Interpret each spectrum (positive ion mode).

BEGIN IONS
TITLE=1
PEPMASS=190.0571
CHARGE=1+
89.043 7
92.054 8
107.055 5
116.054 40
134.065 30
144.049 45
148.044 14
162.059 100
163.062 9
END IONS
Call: Likely formula C7H11NO3S ([M+H]+, ion C7H12NO3S+). Likely class: Carboxylic acids and derivatives. (p = 0.91). Eluted at 169 s.
Possible structures for C7H11NO3S [M+H]+ (probability): 13% CC(NC1CCSC1=O)C(=O)O; 87% not listed

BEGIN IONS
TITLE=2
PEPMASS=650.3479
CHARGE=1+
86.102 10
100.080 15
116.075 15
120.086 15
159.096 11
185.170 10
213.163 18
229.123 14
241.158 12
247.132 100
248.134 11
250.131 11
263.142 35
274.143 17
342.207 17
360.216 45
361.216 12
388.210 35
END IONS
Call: C35H46F2N7OS+ fits the precursor and fragments; [M+H]+ of C35H45F2N7OS. Structure not assigned. Eluted at 235 s.

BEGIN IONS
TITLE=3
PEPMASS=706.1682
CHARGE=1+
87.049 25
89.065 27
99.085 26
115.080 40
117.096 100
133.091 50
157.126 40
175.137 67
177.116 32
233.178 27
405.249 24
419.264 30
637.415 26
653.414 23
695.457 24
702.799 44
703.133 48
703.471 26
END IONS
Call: Level 4: C33H38BrFNO10+. Eluted at 583 s.

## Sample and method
Organism or sample type: Mus musculus
Mass spectrometer: impact
Treatment: Trypanosoma cruzi infection (CL+Luc)
Latitude and longitude as deposited: 32.84 N, 117.26 W
Method: LC-MS C18 positive ESI, maXis Impact
Infection phase: post
Material: feces
Health: Chagas disease (infected)
Time: day 28 post-infection
Extract: 50% methanol
